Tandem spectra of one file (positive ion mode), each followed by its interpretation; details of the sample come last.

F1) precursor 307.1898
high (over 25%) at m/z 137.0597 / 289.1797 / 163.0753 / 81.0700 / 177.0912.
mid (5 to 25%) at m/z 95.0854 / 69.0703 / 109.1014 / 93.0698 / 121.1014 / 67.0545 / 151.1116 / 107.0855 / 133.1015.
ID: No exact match. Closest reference: FA 18:2;O3 ([M+H-2H2O]+ 293.2111), shifted by +13.9793 (+O -H2). Ion formula C18H27O4+. The formula is firmer than the structure. tR 3.9 min.
Assigned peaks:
m/z 67.0545 C5H7+
m/z 69.0703 C5H9+
m/z 81.0700 C6H9+
m/z 93.0698 C7H9+
m/z 95.0854 C7H11+
m/z 107.0855 C8H11+
m/z 109.1014 C8H13+
m/z 121.1014 C9H13+
m/z 133.1015 C10H13+
m/z 137.0597 C8H9O2+
m/z 151.1116 C10H15O+
m/z 163.0753 C10H11O2+
m/z 177.0912 C11H13O2+
m/z 289.1797 C18H25O3+ (loss of H2O)

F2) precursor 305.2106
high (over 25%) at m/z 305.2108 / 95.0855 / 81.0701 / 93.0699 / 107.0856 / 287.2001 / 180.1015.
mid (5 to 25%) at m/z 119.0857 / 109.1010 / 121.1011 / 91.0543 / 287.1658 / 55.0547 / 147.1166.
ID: Level 3: related to FA 18:4, with +CO (+27.9949 Da). Likely C19H28O3, observed as [M+H]+. The link is tentative. tR 4.5 min.
Assigned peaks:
m/z 55.0547 C4H7+
m/z 81.0701 C6H9+
m/z 91.0543 C7H7+
m/z 93.0699 C7H9+
m/z 95.0855 C7H11+
m/z 107.0856 C8H11+
m/z 109.1010 C8H13+
m/z 119.0857 C9H11+
m/z 121.1011 C9H13+
m/z 147.1166 C11H15+
m/z 287.2001 C19H27O2+ (loss of H2O)
m/z 305.2108 C19H29O3+ (precursor)

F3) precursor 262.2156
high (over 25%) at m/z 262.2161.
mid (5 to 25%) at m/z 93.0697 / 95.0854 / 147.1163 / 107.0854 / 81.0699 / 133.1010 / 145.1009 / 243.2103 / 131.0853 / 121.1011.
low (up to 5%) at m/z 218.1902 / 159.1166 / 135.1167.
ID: Best ion formula, uncertain: C17H28NO+. tR 4.6 min.
Assigned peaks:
m/z 81.0699 C6H9+
m/z 93.0697 C7H9+
m/z 95.0854 C7H11+
m/z 107.0854 C8H11+
m/z 121.1011 C9H13+
m/z 131.0853 C10H11+
m/z 133.1010 C10H13+
m/z 135.1167 C10H15+
m/z 145.1009 C11H13+
m/z 147.1163 C11H15+
m/z 159.1166 C12H15+
m/z 218.1902 C15H24N+ (loss of C2H4O)
m/z 262.2161 C17H28NO+ (precursor)

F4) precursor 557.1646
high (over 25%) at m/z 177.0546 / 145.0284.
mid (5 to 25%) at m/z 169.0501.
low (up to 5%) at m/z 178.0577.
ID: The ion is C28H29O12+. Class: Cinnamic acids and derivatives. tR 4.8 min.
Assigned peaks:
m/z 145.0284 C9H5O2+
m/z 169.0501 C8H9O4+
m/z 177.0546 C10H9O3+

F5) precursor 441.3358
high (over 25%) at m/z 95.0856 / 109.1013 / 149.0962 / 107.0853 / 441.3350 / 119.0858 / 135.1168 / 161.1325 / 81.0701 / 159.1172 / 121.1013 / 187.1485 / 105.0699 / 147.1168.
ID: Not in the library, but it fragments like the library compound (CC(=CCCC(C)C1CCC2(C)C3=CCC4C(C)(C)C(=O)CCC4(C)C3CCC12C)C(=O)O) offset by -14.0157 = -CH2. Formula C29H44O3, [M+H]+. Probably one CH2 fewer (demethylated form or lower homolog); the site is not known. The scaffold is a hypothesis. tR 5.5 min.
Assigned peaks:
m/z 81.0701 C6H9+
m/z 95.0856 C7H11+
m/z 105.0699 C8H9+
m/z 107.0853 C8H11+
m/z 109.1013 C8H13+
m/z 119.0858 C9H11+
m/z 121.1013 C9H13+
m/z 135.1168 C10H15+
m/z 147.1168 C11H15+
m/z 149.0962 C10H13O+
m/z 159.1172 C12H15+
m/z 161.1325 C12H17+
m/z 187.1485 C14H19+
m/z 441.3350 C29H45O3+ (precursor)

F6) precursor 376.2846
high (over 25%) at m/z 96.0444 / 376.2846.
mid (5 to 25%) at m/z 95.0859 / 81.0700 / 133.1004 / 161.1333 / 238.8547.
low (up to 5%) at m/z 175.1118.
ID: The ion is C23H38NO3+. tR 5.9 min.
Assigned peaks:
m/z 81.0700 C6H9+
m/z 95.0859 C7H11+
m/z 96.0444 C5H6NO+
m/z 133.1004 C10H13+
m/z 161.1333 C12H17+
m/z 175.1118 C12H15O+
m/z 376.2846 C23H38NO3+ (precursor)

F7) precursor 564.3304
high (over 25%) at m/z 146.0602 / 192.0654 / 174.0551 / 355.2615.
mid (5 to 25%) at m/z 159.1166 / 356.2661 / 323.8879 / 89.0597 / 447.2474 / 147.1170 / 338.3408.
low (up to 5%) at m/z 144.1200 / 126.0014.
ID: Ion C34H46NO6+, likely [M+H]+ of C34H45NO6; structure open. tR 5.9 min.
Ranked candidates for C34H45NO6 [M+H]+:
CC(CCC(=O)O)C1CCC2C3C(=O)CC4CC(OC(=O)CC5C(=O)Nc6ccccc65)CCC4(C)C3CCC12C (in silico) (0.14)
CC(CCC(=O)O)C1CCC2C3CCC4CC(OC(=O)CC5C(=O)Nc6ccccc65)CCC4(C)C3CC(=O)C12C (in silico) (0.05)
other (0.81)
Assigned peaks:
m/z 146.0602 C9H8NO+
m/z 147.1170 C11H15+
m/z 159.1166 C12H15+
m/z 174.0551 C10H8NO2+
m/z 192.0654 C10H10NO3+
m/z 355.2615 C24H35O2+

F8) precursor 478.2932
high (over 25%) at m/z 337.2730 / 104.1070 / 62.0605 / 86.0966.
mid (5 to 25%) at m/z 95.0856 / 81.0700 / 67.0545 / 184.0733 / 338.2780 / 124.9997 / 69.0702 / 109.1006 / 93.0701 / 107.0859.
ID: The ion is C23H45NO7P+. tR 6.0 min.
Assigned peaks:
m/z 62.0605 C2H8NO+
m/z 67.0545 C5H7+
m/z 69.0702 C5H9+
m/z 81.0700 C6H9+
m/z 86.0966 C5H12N+
m/z 93.0701 C7H9+
m/z 95.0856 C7H11+
m/z 104.1070 C5H14NO+
m/z 107.0859 C8H11+
m/z 109.1006 C8H13+
m/z 124.9997 C2H6O4P+
m/z 184.0733 C5H15NO4P+
m/z 337.2730 C21H37O3+

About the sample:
Organism: Mus musculus
MS platform: Q Exactive
Extract: methanol-water (1:1)
Strain: C57BL/6N
Material: stool
Treatment: BBS (control)
Method: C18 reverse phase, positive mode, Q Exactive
Time: pre sleep deprivation
Sleep: ad libitum
Latitude and longitude as deposited: 42.06 N, 87.67 W
Project: ONR Primary - Stool
